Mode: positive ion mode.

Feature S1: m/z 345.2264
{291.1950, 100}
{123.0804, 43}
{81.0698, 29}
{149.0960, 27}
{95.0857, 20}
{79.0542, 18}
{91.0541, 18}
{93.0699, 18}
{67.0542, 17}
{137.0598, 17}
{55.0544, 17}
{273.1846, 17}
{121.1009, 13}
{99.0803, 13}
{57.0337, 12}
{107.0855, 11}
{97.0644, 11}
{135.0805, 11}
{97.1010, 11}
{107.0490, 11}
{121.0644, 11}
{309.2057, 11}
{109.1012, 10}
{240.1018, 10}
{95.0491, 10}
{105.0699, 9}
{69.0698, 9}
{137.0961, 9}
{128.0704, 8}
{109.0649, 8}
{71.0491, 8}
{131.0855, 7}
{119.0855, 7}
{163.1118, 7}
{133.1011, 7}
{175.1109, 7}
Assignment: C18H33O6+; most likely C18H32O6 as [M+H]+. No structure assigned. Confidence 0.89. RT = 5.0 min.
Peaks:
  309.2057 C18H29O4+ (2 H2O lost)
  291.1950 C18H27O3+ (3 H2O lost)
  273.1846 C18H25O2+ (H8O4 lost)
  175.1109 C12H15O+ (C6H18O5 lost)
  163.1118 C11H15O+ (C7H18O5 lost)
  149.0960 C10H13O+ (C8H20O5 lost)
  137.0961 C9H13O+
  137.0598 C8H9O2+
  135.0805 C9H11O+
  133.1011 C10H13+
  131.0855 C10H11+
  123.0804 C8H11O+
  121.1009 C9H13+
  121.0644 C8H9O+
  119.0855 C9H11+
  109.1012 C8H13+
  109.0649 C7H9O+
  107.0855 C8H11+
  107.0490 C7H7O+
  105.0699 C8H9+
  99.0803 C6H11O+
  97.1010 C7H13+
  97.0644 C6H9O+
  95.0857 C7H11+
  95.0491 C6H7O+
  93.0699 C7H9+
  91.0541 C7H7+
  81.0698 C6H9+
  79.0542 C6H7+
  71.0491 C4H7O+
  69.0698 C5H9+
  67.0542 C5H7+
  57.0337 C3H5O+
  55.0544 C4H7+
Structure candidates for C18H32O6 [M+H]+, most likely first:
  7% delta14-10-PhytoF, CCC(O)C=CC1OC(C(O)CCCCCCCC(=O)O)CC1O
  6% FA 18:2+4O, CCC(O)C1CC(O)C(C=CC(O)CCCCCCCC(=O)O)O1
  4% delta10-13-PhytoF, CCC1OC(C(O)C=CC(O)CCCCCCCC(=O)O)CC1O
  4% delta14-9-PhytoF, CCC(O)C=CC(O)C1CC(O)C(CCCCCCCC(=O)O)O1
  79% other

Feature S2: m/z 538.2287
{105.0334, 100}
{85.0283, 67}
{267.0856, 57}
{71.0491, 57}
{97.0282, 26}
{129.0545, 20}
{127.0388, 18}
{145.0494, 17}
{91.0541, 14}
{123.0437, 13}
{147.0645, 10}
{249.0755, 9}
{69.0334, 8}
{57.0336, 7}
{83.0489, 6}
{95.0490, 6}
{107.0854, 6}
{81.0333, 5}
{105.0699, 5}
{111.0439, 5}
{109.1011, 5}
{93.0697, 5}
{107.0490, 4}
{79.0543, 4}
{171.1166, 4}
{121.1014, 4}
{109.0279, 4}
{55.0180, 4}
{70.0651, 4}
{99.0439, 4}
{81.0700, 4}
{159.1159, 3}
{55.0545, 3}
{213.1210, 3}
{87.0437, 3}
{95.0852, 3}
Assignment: C26H36NO11+; most likely C26H32O11 as [M+NH4]+. No structure assigned. Confidence 0.99. RT = 5.1 min.
Peaks:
  267.0856 C13H15O6+
  249.0755 C13H13O5+
  171.1166 C13H15+
  147.0645 C6H11O4+
  145.0494 C6H9O4+
  129.0545 C6H9O3+
  127.0388 C6H7O3+
  123.0437 C7H7O2+
  121.1014 C9H13+
  111.0439 C6H7O2+
  109.1011 C8H13+
  107.0854 C8H11+
  107.0490 C7H7O+
  105.0699 C8H9+
  105.0334 C7H5O+
  97.0282 C5H5O2+
  95.0490 C6H7O+
  93.0697 C7H9+
  91.0541 C7H7+
  85.0283 C4H5O2+
  83.0489 C5H7O+
  81.0333 C5H5O+
  79.0543 C6H7+
  71.0491 C4H7O+
  69.0334 C4H5O+
  57.0336 C3H5O+

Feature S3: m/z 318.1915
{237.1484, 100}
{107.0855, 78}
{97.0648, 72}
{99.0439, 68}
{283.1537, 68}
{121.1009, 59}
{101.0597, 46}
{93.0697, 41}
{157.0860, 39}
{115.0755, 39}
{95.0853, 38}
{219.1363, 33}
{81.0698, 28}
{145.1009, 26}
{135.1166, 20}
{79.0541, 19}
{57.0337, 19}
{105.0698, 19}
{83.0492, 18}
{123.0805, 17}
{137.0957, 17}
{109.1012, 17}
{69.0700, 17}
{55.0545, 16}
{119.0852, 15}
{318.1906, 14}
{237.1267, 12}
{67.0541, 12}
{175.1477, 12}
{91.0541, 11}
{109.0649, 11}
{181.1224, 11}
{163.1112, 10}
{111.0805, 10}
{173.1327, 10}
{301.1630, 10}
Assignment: Ion formula probably C15H28NO6+. Confidence 0.89. RT = 5.1 min.
Peaks:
  318.1906 C15H28NO6+ precursor
  283.1537 C15H23O5+ (H2O + NH3 lost)
  237.1484 C14H21O3+ (CH7NO3 lost)
  181.1224 C11H17O2+ (C4H11NO4 lost)
  175.1477 C13H19+ (C2H9NO6 lost)
  173.1327 C13H17+ (C2H11NO6 lost)
  163.1112 C11H15O+ (C4H13NO5 lost)
  157.0860 C8H13O3+ (C7H15NO3 lost)
  145.1009 C11H13+ (C4H15NO6 lost)
  137.0957 C9H13O+ (C6H15NO5 lost)
  135.1166 C10H15+ (C5H13NO6 lost)
  123.0805 C8H11O+ (C7H17NO5 lost)
  121.1009 C9H13+ (C6H15NO6 lost)
  119.0852 C9H11+ (C6H17NO6 lost)
  115.0755 C6H11O2+
  111.0805 C7H11O+
  109.1012 C8H13+
  109.0649 C7H9O+
  107.0855 C8H11+
  105.0698 C8H9+
  101.0597 C5H9O2+
  99.0439 C5H7O2+
  97.0648 C6H9O+
  95.0853 C7H11+
  93.0697 C7H9+
  91.0541 C7H7+
  83.0492 C5H7O+
  81.0698 C6H9+
  79.0541 C6H7+
  69.0700 C5H9+
  67.0541 C5H7+
  57.0337 C3H5O+
  55.0545 C4H7+

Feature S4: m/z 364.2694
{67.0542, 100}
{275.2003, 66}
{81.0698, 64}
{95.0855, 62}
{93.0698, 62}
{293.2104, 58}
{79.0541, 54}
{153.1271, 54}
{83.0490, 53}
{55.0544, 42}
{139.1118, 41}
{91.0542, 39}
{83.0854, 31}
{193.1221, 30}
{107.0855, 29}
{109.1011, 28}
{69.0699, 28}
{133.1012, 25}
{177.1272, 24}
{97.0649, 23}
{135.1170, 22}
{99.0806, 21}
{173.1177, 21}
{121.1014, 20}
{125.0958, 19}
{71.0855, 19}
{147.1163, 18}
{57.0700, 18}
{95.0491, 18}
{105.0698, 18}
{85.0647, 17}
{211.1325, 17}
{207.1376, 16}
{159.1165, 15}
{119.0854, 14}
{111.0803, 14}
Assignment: C18H38NO6+; most likely C18H34O6 as [M+NH4]+. No structure assigned. Confidence 0.99. RT = 5.1 min.
Peaks:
  293.2104 C18H29O3+ (H9NO3 lost)
  275.2003 C18H27O2+ (H11NO4 lost)
  193.1221 C12H17O2+ (C6H21NO4 lost)
  177.1272 C12H17O+ (C6H21NO5 lost)
  173.1177 C9H17O3+ (C9H21NO3 lost)
  159.1165 C12H15+
  153.1271 C10H17O+
  147.1163 C11H15+
  139.1118 C9H15O+
  135.1170 C10H15+
  133.1012 C10H13+
  125.0958 C8H13O+
  121.1014 C9H13+
  119.0854 C9H11+
  111.0803 C7H11O+
  109.1011 C8H13+
  107.0855 C8H11+
  105.0698 C8H9+
  99.0806 C6H11O+
  97.0649 C6H9O+
  95.0855 C7H11+
  95.0491 C6H7O+
  93.0698 C7H9+
  91.0542 C7H7+
  85.0647 C5H9O+
  83.0854 C6H11+
  83.0490 C5H7O+
  81.0698 C6H9+
  79.0541 C6H7+
  71.0855 C5H11+
  69.0699 C5H9+
  67.0542 C5H7+
  57.0700 C4H9+
  55.0544 C4H7+

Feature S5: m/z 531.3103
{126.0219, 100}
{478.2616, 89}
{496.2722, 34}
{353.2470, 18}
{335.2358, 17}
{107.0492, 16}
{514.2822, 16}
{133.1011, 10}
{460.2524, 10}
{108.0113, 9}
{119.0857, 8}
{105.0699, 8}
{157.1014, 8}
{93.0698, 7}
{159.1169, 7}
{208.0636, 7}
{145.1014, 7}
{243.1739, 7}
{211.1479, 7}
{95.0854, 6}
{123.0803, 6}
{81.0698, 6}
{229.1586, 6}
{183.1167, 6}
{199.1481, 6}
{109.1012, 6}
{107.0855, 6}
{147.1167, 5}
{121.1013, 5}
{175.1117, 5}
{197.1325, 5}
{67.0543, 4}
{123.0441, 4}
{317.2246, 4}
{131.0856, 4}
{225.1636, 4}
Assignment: Level 3: related to the [M+NH4]+ ion of a known compound, CC(CCC(=O)O)C1CCC2C3C(O)CC4CC(NCCS(=O)(=O)O)CCC4(C)C3CCC12C, with +O -H2 (+13.9793 Da). So [M+NH4]+ of C26H43NO7S. The formula is firmer than the structure. RT = 5.1 min.
Peaks:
  514.2822 C26H44NO7S+ (NH3 lost)
  496.2722 C26H42NO6S+ (H2O + NH3 lost)
  478.2616 C26H40NO5S+ (2 H2O + NH3 lost)
  460.2524 C26H38NO4S+ (H9NO3 lost)
  229.1586 C16H21O+
  225.1636 C17H21+
  211.1479 C16H19+
  199.1481 C15H19+
  175.1117 C12H15O+
  159.1169 C12H15+
  147.1167 C11H15+
  145.1014 C11H13+
  133.1011 C10H13+
  131.0856 C10H11+
  126.0219 C2H8NO3S+
  123.0803 C8H11O+
  121.1013 C9H13+
  119.0857 C9H11+
  109.1012 C8H13+
  108.0113 C2H6NO2S+
  107.0855 C8H11+
  107.0492 C7H7O+
  105.0699 C8H9+
  95.0854 C7H11+
  93.0698 C7H9+
  81.0698 C6H9+

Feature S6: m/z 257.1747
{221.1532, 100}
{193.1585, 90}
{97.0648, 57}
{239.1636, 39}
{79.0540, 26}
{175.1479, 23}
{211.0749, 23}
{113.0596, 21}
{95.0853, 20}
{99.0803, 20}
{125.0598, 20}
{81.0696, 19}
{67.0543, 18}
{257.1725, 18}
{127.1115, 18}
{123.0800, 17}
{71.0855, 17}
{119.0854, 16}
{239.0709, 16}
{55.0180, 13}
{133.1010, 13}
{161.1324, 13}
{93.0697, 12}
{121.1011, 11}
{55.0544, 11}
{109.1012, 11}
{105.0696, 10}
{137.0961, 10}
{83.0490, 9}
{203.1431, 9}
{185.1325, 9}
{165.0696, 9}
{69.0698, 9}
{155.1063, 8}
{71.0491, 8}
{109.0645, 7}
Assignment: C14H25O4+; most likely C14H24O4 as [M+H]+. No structure assigned. Confidence 0.92. RT = 5.2 min.
Peaks:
  257.1725 C14H25O4+ precursor
  239.1636 C14H23O3+ (H2O lost)
  221.1532 C14H21O2+ (2 H2O lost)
  203.1431 C14H19O+ (3 H2O lost)
  193.1585 C13H21O+ (CH2O2 + H2O lost)
  185.1325 C14H17+ (H8O4 lost)
  175.1479 C13H19+ (CH6O4 lost)
  161.1324 C12H17+ (C2H8O4 lost)
  155.1063 C9H15O2+ (C5H10O2 lost)
  137.0961 C9H13O+ (C5H12O3 lost)
  133.1010 C10H13+ (C4H12O4 lost)
  127.1115 C8H15O+ (C6H10O3 lost)
  125.0598 C7H9O2+ (C7H16O2 lost)
  123.0800 C8H11O+ (C6H14O3 lost)
  121.1011 C9H13+ (C5H12O4 lost)
  119.0854 C9H11+ (C5H14O4 lost)
  113.0596 C6H9O2+ (C8H16O2 lost)
  109.1012 C8H13+ (C6H12O4 lost)
  109.0645 C7H9O+ (C7H16O3 lost)
  105.0696 C8H9+ (C6H16O4 lost)
  99.0803 C6H11O+ (C8H14O3 lost)
  97.0648 C6H9O+ (C8H16O3 lost)
  95.0853 C7H11+ (C7H14O4 lost)
  93.0697 C7H9+ (C7H16O4 lost)
  83.0490 C5H7O+ (C9H18O3 lost)
  81.0696 C6H9+ (C8H16O4 lost)
  79.0540 C6H7+ (C8H18O4 lost)
  71.0855 C5H11+ (C9H14O4 lost)
  71.0491 C4H7O+ (C10H18O3 lost)
  69.0698 C5H9+ (C9H16O4 lost)
  67.0543 C5H7+ (C9H18O4 lost)
  55.0544 C4H7+
  55.0180 C3H3O+

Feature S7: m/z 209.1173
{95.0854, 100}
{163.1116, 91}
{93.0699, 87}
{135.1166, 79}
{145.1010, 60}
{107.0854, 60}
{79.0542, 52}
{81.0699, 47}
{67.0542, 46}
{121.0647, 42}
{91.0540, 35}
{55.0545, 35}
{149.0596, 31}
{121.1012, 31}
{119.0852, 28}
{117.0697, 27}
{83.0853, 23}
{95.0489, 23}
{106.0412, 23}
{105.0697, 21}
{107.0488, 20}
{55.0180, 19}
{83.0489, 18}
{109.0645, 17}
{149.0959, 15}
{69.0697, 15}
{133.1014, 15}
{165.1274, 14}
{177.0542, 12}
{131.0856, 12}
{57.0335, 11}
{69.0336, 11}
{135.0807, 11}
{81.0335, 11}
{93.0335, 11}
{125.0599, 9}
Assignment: Ion formula C12H17O3+; adduct and structure open. Confidence 1.00. RT = 5.2 min.
Peaks:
  165.1274 C11H17O+ (CO2 lost)
  163.1116 C11H15O+ (CH2O2 lost)
  149.0959 C10H13O+ (C2H4O2 lost)
  149.0596 C9H9O2+ (C3H8O lost)
  145.1010 C11H13+ (CH2O2 + H2O lost)
  135.1166 C10H15+ (C2H2O3 lost)
  135.0807 C9H11O+ (C3H6O2 lost)
  133.1014 C10H13+ (C2H4O3 lost)
  131.0856 C10H11+ (C2H6O3 lost)
  125.0599 C7H9O2+ (C5H8O lost)
  121.1012 C9H13+ (C3H4O3 lost)
  121.0647 C8H9O+ (C4H8O2 lost)
  119.0852 C9H11+ (C3H6O3 lost)
  117.0697 C9H9+ (C3H8O3 lost)
  109.0645 C7H9O+ (C5H8O2 lost)
  107.0854 C8H11+ (C4H6O3 lost)
  107.0488 C7H7O+ (C5H10O2 lost)
  106.0412 C7H6O+•
  105.0697 C8H9+ (C4H8O3 lost)
  95.0854 C7H11+ (C5H6O3 lost)
  95.0489 C6H7O+ (C6H10O2 lost)
  93.0699 C7H9+ (C5H8O3 lost)
  93.0335 C6H5O+ (C6H12O2 lost)
  91.0540 C7H7+ (C5H10O3 lost)
  83.0853 C6H11+ (C6H6O3 lost)
  83.0489 C5H7O+ (C7H10O2 lost)
  81.0699 C6H9+ (C6H8O3 lost)
  81.0335 C5H5O+ (C7H12O2 lost)
  79.0542 C6H7+ (C6H10O3 lost)
  69.0697 C5H9+ (C7H8O3 lost)
  69.0336 C4H5O+ (C8H12O2 lost)
  67.0542 C5H7+ (C7H10O3 lost)
  57.0335 C3H5O+ (C9H12O2 lost)
  55.0545 C4H7+ (C8H10O3 lost)
  55.0180 C3H3O+ (C9H14O2 lost)

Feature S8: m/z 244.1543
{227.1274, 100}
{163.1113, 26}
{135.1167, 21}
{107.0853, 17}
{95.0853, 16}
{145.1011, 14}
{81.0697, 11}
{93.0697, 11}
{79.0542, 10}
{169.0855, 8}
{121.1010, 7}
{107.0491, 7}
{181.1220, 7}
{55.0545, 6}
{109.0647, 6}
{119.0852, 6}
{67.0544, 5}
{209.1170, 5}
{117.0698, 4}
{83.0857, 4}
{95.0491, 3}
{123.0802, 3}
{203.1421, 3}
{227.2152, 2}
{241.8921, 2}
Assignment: Ion formula C12H22NO4+; adduct and structure open. Confidence 1.00. RT = 5.2 min.
Peaks:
  227.1274 C12H19O4+ (NH3 lost)
  209.1170 C12H17O3+ (H2O + NH3 lost)
  181.1220 C11H17O2+ (CH5NO2 lost)
  169.0855 C9H13O3+ (C3H9NO lost)
  163.1113 C11H15O+ (CH7NO3 lost)
  145.1011 C11H13+ (CH9NO4 lost)
  135.1167 C10H15+ (C2H7NO4 lost)
  121.1010 C9H13+ (C3H9NO4 lost)
  119.0852 C9H11+ (C3H11NO4 lost)
  117.0698 C9H9+ (C3H13NO4 lost)
  109.0647 C7H9O+ (C5H13NO3 lost)
  107.0853 C8H11+ (C4H11NO4 lost)
  107.0491 C7H7O+ (C5H15NO3 lost)
  95.0853 C7H11+ (C5H11NO4 lost)
  93.0697 C7H9+ (C5H13NO4 lost)
  81.0697 C6H9+ (C6H13NO4 lost)
  79.0542 C6H7+ (C6H15NO4 lost)
  67.0544 C5H7+ (C7H15NO4 lost)
  55.0545 C4H7+ (C8H15NO4 lost)

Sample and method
Organism: Mus musculus
Mass spectrometer: Q Exactive
Title: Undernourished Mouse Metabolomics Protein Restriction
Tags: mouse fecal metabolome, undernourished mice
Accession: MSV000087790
